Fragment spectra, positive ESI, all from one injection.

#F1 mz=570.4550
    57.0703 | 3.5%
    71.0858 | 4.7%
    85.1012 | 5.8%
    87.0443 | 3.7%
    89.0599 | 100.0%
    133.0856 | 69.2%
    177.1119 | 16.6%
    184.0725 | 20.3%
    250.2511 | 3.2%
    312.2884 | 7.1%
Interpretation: C29H64NO9+; most likely C29H60O9 as [M+NH4]+. No structure assigned. Likely class: Organooxygen compounds. RT 23.3 min.
Chance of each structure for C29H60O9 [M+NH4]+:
CCCCCCCCCCCC(C)OCCOCCOCCOCCOCCOCCOCCOCCO, p=26%
CCCCCCCCCCCCCOCCOCCOCCOCCOCCOCCOCCOCCO, p=14%
CCCCCCCCCCC(CC)OCCOCCOCCOCCOCCOCCOCCOCCO (in silico), p=4%
CCCCCCC(CCCCCC)OCCOCCOCCOCCOCCOCCOCCOCCO (in silico), p=3%
not listed, p=53%
Assigned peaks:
312.2884: C19H38NO2+
184.0725: C9H12O4+•
177.1119: C8H17O4+
133.0856: C6H13O3+
89.0599: C4H9O2+
85.1012: C6H13+
71.0858: C5H11+

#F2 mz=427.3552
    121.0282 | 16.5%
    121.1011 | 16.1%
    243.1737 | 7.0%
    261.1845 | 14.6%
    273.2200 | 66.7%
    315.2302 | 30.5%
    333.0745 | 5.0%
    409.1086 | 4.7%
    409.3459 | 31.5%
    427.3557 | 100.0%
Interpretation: Ion formula C29H47O2+; adduct and structure open. RT 23.0 min.
Assigned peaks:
427.3557: C29H47O2+ precursor
409.3459: C29H45O+ (H2O lost)
273.2200: C19H29O+
261.1845: C17H25O2+
243.1737: C17H23O+
121.1011: C9H13+
121.0282: C7H5O2+

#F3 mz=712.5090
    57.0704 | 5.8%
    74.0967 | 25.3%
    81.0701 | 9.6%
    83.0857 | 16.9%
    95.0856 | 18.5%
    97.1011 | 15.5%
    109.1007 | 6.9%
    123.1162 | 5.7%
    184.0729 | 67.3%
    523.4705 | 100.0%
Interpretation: Level 4: C36H75NO10P+. RT 22.9 min.
Assigned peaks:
523.4705: C33H63O4+
184.0729: C5H15NO4P+
109.1007: C8H13+
97.1011: C7H13+
95.0856: C7H11+
83.0857: C6H11+
81.0701: C6H9+
74.0967: C4H12N+
57.0704: C4H9+

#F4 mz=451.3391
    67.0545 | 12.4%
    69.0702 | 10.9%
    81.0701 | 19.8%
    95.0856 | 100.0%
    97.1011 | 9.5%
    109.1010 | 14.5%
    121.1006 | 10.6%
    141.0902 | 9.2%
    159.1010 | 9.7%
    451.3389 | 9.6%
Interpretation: Ion formula C27H47O5+; adduct and structure open. RT 23.2 min.
Assigned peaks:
451.3389: C27H47O5+ precursor
159.1010: C8H15O3+
141.0902: C8H13O2+
121.1006: C9H13+
109.1010: C8H13+
97.1011: C7H13+
95.0856: C7H11+
81.0701: C6H9+
69.0702: C5H9+
67.0545: C5H7+

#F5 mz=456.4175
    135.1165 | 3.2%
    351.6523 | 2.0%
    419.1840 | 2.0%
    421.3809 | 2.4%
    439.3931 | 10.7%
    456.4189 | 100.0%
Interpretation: Ion formula C31H54NO+; adduct and structure open. RT 24.8 min.
Chance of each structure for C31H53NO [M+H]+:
1-[[4-(1-aminocyclotridecyl)phenyl]methyl]cycloundecan-1-ol, NC1(c2ccc(CC3(O)CCCCCCCCCC3)cc2)CCCCCCCCCCCC1, p=9%
C=CC(=O)N(C)C1CCC2(C)C(CCC3C2CCC2(C)C(C(C)CCCC(C)C)CCC32)C1, p=6%
C=CC(=O)NC1CCC2(C)C(CCC3C2CCC2(C)C(C(C)CCC(C)C(C)C)CCC32)C1, p=5%
not listed, p=80%
Assigned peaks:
456.4189: C31H54NO+ precursor
439.3931: C31H51O+ (NH3 lost)
135.1165: C10H15+

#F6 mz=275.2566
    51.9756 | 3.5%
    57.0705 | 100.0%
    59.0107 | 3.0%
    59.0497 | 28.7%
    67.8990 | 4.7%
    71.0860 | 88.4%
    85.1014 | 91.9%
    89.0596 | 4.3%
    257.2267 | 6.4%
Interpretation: C16H35O3+; most likely C16H34O3 as [M+H]+. No structure assigned. RT 22.9 min.
Chance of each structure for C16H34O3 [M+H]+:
1-(1-decoxypropan-2-yloxy)propan-2-ol, CCCCCCCCCCOCC(C)OCC(C)O, p=11%
CC(C)CCCC(C)CCOCC(C)OCC(C)O (in silico), p=8%
not listed, p=81%
Assigned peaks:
85.1014: C6H13+
71.0860: C5H11+
59.0497: C3H7O+
57.0705: C4H9+

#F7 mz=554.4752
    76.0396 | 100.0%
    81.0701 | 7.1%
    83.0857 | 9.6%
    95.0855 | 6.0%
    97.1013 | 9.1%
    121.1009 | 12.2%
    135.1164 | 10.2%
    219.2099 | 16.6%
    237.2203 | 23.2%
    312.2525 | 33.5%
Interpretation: Ion formula C33H64NO5+; adduct and structure open. RT 24.5 min.
Assigned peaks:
312.2525: C18H34NO3+
237.2203: C16H29O+
219.2099: C16H27+
135.1164: C10H15+
121.1009: C9H13+
97.1013: C7H13+
95.0855: C7H11+
83.0857: C6H11+
81.0701: C6H9+
76.0396: C2H6NO2+

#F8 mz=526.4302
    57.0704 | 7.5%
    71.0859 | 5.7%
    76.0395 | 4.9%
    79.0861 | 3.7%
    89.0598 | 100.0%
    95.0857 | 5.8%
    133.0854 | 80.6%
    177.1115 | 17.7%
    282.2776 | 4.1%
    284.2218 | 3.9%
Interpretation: C27H60NO8+; most likely C27H56O8 as [M+NH4]+. No structure assigned. RT 23.4 min.
Chance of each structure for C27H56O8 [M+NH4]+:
CCCCCCCCCCCCCOCCOCCOCCOCCOCCOCCOCCO, p=19%
CCCCCCCCCCCC(C)OCCOCCOCCOCCOCCOCCOCCO (in silico), p=10%
not listed, p=71%
Assigned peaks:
95.0857: C7H11+
71.0859: C5H11+
57.0704: C4H9+

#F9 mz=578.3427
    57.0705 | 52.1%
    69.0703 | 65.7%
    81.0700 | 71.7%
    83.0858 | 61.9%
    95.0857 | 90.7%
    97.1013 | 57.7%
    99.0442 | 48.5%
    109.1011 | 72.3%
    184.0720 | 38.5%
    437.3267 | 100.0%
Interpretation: Ion formula C28H53NO9P+; adduct and structure open. RT 24.5 min.
Assigned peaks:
437.3267: C26H45O5+
184.0720: C9H12O4+•
109.1011: C8H13+
99.0442: C5H7O2+
97.1013: C7H13+
95.0857: C7H11+
83.0858: C6H11+
81.0700: C6H9+
69.0703: C5H9+
57.0705: C4H9+

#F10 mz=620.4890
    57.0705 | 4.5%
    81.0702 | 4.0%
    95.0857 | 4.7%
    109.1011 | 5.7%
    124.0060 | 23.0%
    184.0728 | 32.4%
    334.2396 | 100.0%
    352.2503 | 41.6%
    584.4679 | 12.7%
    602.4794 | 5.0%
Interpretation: Ion C34H70NO6S+; neutral C34H69NO6S, RDBE 1; structure open. RT 24.7 min.
Assigned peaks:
602.4794: C34H68NO5S+ (H2O lost)
352.2503: C17H38NO4S+
334.2396: C17H36NO3S+
184.0728: C9H12O4+•
124.0060: C2H6NO3S+
109.1011: C8H13+
95.0857: C7H11+
57.0705: C4H9+

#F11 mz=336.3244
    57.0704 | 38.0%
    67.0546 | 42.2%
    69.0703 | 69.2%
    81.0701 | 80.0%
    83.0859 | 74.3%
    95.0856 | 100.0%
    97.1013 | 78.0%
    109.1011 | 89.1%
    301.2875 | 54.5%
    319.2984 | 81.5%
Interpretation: C22H42NO+; most likely C22H41NO as [M+H]+. No structure assigned. RT 23.0 min.
Assigned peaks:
319.2984: C22H39O+ (NH3 lost)
109.1011: C8H13+
97.1013: C7H13+
95.0856: C7H11+
83.0859: C6H11+
81.0701: C6H9+
69.0703: C5H9+
67.0546: C5H7+
57.0704: C4H9+

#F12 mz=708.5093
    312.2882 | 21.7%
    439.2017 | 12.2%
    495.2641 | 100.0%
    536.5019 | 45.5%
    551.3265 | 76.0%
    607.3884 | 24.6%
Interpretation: No confident match or formula. RT 23.9 min.

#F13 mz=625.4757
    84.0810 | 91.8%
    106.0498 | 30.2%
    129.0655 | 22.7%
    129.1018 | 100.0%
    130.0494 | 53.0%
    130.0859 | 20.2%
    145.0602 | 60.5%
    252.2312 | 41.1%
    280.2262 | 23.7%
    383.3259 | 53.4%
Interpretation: C35H65N2O7+; most likely C35H64N2O7 as [M+H]+. No structure assigned. Likely class: Carboxylic acids and derivatives. RT 24.3 min.
Chance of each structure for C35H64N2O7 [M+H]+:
CCCCCC=CCCCCCCCC(=O)OC(CCCCCCC)CCCCCCC(=O)NCC(=O)NC(CO)C(=O)O, p=9%
CC(C)CCCCCCCC=CCCC(=O)OC(CCCCCCCCCC(C)C)CC(=O)NCC(=O)NC(CO)C(=O)O (in silico), p=5%
not listed, p=86%
Assigned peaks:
383.3259: C22H43N2O3+
280.2262: C17H30NO2+
252.2312: C16H30NO+
145.0602: C5H9N2O3+
130.0859: C6H12NO2+
130.0494: C5H8NO3+
129.1018: C6H13N2O+
129.0655: C5H9N2O2+
106.0498: C3H8NO3+
84.0810: C5H10N+

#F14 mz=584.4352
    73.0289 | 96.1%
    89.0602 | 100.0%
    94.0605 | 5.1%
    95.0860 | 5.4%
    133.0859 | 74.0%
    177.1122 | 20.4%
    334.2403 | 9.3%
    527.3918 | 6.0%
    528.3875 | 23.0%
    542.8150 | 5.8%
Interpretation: Ion formula C29H62NO10+; adduct and structure open. RT 23.4 min.
Assigned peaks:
177.1122: C8H17O4+
133.0859: C6H13O3+
95.0860: C7H11+
89.0602: C4H9O2+
73.0289: C3H5O2+

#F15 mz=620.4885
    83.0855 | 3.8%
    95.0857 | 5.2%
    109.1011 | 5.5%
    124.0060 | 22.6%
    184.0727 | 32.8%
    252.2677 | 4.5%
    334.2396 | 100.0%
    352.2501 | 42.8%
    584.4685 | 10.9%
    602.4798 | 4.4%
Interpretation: Ion C34H70NO6S+; neutral C34H69NO6S, RDBE 1; structure open. RT 24.2 min.
Assigned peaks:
602.4798: C34H68NO5S+ (H2O lost)
584.4685: C34H66NO4S+ (2 H2O lost)
352.2501: C17H38NO4S+
334.2396: C17H36NO3S+
252.2677: C17H34N+
184.0727: C9H12O4+•
124.0060: C2H6NO3S+
109.1011: C8H13+
95.0857: C7H11+

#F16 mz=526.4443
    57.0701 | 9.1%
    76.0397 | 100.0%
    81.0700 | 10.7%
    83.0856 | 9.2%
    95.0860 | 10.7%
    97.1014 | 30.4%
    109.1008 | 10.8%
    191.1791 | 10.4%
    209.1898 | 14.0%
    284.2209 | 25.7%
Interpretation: C31H60NO5+; most likely C31H59NO5 as [M+H]+. No structure assigned. Likely class: Carboxylic acids and derivatives. RT 24.1 min.
Chance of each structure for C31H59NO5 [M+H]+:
2-(8-pentadecanoyloxytetradecanoylamino)acetic acid, CCCCCCCCCCCCCCC(=O)OC(CCCCCC)CCCCCCC(=O)NCC(=O)O, p=16%
CCCCCCCCCCCC(CC(=O)NCC(=O)O)OC(=O)CCCCCCCCCCCC(C)C (in silico), p=13%
not listed, p=71%
Assigned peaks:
284.2209: C16H30NO3+
209.1898: C14H25O+
191.1791: C14H23+
109.1008: C8H13+
97.1014: C7H13+
95.0860: C7H11+
83.0856: C6H11+
81.0700: C6H9+
76.0397: C2H6NO2+
57.0701: C4H9+

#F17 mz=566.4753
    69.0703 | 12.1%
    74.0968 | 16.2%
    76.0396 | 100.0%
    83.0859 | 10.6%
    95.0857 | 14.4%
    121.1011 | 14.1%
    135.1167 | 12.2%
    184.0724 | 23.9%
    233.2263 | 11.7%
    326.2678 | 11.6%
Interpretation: Ion formula C34H64NO5+; adduct and structure open. Likely class: Carboxylic acids and derivatives. RT 23.8 min.
Assigned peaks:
326.2678: C19H36NO3+
233.2263: C17H29+
184.0724: C9H12O4+•
135.1167: C10H15+
121.1011: C9H13+
95.0857: C7H11+
83.0859: C6H11+
76.0396: C2H6NO2+
74.0968: C4H12N+
69.0703: C5H9+

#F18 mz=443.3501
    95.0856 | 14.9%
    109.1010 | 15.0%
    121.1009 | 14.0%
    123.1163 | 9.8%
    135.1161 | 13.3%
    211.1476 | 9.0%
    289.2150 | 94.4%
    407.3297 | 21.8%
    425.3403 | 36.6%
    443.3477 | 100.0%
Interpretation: No annotation. RT 24.8 min.

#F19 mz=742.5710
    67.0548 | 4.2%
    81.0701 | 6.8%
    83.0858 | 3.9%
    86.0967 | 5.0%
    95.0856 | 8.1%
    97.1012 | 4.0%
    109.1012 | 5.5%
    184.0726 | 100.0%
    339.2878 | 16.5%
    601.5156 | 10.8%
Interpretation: Lipid: PC O-34:3 (C42H80NO7P, [M+H]+). RT 23.9 min.
Assigned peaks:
184.0726: C5H15NO4P+
109.1012: C8H13+
97.1012: C7H13+
95.0856: C7H11+
86.0967: C5H12N+
81.0701: C6H9+
67.0548: C5H7+

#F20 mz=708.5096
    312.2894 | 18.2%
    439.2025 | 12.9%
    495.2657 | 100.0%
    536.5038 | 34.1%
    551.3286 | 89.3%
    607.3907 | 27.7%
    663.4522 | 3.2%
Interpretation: Unknown. RT 23.4 min.

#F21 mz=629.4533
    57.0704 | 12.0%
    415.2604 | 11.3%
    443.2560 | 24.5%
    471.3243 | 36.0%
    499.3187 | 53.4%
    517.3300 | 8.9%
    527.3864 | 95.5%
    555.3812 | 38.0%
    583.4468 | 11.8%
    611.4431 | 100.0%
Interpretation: No confident match or formula. RT 23.7 min.

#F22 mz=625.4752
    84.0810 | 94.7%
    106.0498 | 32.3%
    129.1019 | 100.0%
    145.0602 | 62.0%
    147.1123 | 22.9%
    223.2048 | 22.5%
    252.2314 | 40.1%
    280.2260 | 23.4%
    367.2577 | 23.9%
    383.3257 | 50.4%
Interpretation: C35H65N2O7+; most likely C35H64N2O7 as [M+H]+. No structure assigned. RT 24.8 min.
Chance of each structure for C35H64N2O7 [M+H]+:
CC(C)CCCCCCCC=CCCC(=O)OC(CCCCCCCCCC(C)C)CC(=O)NCC(=O)NC(CO)C(=O)O (in silico), p=6%
CCCCCC=CCCCCCCCC(=O)OC(CCCCCCC)CCCCCCC(=O)NCC(=O)NC(CO)C(=O)O, p=4%
CCCCC=CCCCCCCCC(=O)OC(CCCCCCCC)CCCCCCC(=O)NCC(=O)NC(CO)C(=O)O, p=4%
not listed, p=86%
Assigned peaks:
383.3257: C22H43N2O3+
367.2577: C20H35N2O4+
280.2260: C17H30NO2+
252.2314: C16H30NO+
223.2048: C15H27O+
147.1123: C6H15N2O2+
145.0602: C5H9N2O3+
129.1019: C6H13N2O+
106.0498: C3H8NO3+
84.0810: C5H10N+

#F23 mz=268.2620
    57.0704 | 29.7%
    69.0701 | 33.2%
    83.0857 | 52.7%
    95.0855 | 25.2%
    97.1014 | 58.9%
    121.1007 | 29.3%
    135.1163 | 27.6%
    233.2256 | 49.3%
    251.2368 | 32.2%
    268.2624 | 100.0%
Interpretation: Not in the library, but it fragments like FA 18:1 amide offset by -14.0157 = -CH2. So [M+H]+ of C17H33NO. Probably one CH2 fewer (demethylated form or lower homolog); the site is not known. Treat the relationship as a lead only. RT 23.5 min.
Assigned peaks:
268.2624: C17H34NO+ precursor
251.2368: C17H31O+ (NH3 lost)
233.2256: C17H29+ (H2O + NH3 lost)
135.1163: C10H15+
121.1007: C9H13+
97.1014: C7H13+
95.0855: C7H11+
83.0857: C6H11+
69.0701: C5H9+
57.0704: C4H9+

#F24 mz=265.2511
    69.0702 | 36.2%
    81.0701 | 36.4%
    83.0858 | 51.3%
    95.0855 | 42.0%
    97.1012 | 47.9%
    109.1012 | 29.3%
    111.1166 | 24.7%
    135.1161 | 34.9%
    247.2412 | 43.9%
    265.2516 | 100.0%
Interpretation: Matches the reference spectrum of FA 18:1: C18H34O2, ion [M+H-H2O]+. The chain is known only by its carbons and double bonds. RT 24.9 min.
Assigned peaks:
265.2516: C18H33O+ precursor
247.2412: C18H31+ (H2O lost)
135.1161: C10H15+
111.1166: C8H15+
109.1012: C8H13+
97.1012: C7H13+
95.0855: C7H11+
83.0858: C6H11+
81.0701: C6H9+
69.0702: C5H9+

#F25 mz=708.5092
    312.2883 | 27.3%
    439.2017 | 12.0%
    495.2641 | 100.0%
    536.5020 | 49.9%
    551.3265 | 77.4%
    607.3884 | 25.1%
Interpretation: No confident match or formula. RT 24.2 min.

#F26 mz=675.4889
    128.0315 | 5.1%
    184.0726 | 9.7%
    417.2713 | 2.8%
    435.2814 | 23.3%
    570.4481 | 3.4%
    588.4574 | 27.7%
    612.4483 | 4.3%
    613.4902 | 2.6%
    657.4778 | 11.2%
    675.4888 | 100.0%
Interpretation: Unassigned. RT 23.5 min.

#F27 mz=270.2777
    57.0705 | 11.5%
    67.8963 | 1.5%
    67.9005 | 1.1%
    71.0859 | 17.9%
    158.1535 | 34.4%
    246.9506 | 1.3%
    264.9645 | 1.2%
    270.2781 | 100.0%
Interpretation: C17H36NO+; most likely C17H35NO as [M+H]+. No structure assigned. RT 24.6 min.
Chance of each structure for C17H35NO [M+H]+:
N,N-bis(2-ethylhexyl)formamide, CCCCC(CC)CN(C=O)CC(CC)CCCC, p=28%
N,N-dioctylformamide, CCCCCCCCN(C=O)CCCCCCCC, p=6%
N-octylnonanamide, CCCCCCCCNC(=O)CCCCCCCC, p=4%
not listed, p=62%
Assigned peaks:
270.2781: C17H36NO+ precursor
158.1535: C9H20NO+
71.0859: C5H11+
57.0705: C4H9+

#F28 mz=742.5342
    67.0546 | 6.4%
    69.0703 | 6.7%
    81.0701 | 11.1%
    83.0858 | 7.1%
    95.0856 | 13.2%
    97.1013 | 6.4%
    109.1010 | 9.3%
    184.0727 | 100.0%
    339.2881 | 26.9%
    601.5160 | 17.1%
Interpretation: Ion formula C41H77NO8P+; adduct and structure open. RT 24.3 min.
Assigned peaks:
339.2881: C21H39O3+
184.0727: C5H15NO4P+
109.1010: C8H13+
97.1013: C7H13+
95.0856: C7H11+
83.0858: C6H11+
81.0701: C6H9+
69.0703: C5H9+
67.0546: C5H7+

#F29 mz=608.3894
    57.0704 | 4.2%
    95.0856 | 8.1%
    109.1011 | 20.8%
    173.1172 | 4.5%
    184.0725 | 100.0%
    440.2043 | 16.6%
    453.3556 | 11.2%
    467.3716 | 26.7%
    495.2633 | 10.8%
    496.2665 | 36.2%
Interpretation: Ion formula C30H59NO9P+; adduct and structure open. RT 23.2 min.
Assigned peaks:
496.2665: C22H43NO9P+
467.3716: C28H51O5+
453.3556: C27H49O5+
440.2043: C18H35NO9P+
184.0725: C5H15NO4P+
173.1172: C9H17O3+
109.1011: C8H13+
95.0856: C7H11+
57.0704: C4H9+

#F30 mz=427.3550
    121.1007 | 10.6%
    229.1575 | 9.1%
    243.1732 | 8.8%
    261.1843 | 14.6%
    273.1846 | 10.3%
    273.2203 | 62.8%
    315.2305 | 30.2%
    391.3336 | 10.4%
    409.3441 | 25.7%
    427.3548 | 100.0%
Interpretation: Ion formula C29H47O2+; adduct and structure open. RT 23.6 min.
Assigned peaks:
427.3548: C29H47O2+ precursor
315.2305: C21H31O2+
273.2203: C19H29O+
273.1846: C18H25O2+
261.1843: C17H25O2+
243.1732: C17H23O+
229.1575: C16H21O+
121.1007: C9H13+

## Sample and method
Organism: Maribacter aestuarii
Instrument: Q Exactive Plus
Preparation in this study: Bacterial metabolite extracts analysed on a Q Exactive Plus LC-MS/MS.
Setting: Wadden Sea isolate
Material: bacterial metabolite extract
Title: microbeMASST submission MPI Bremen
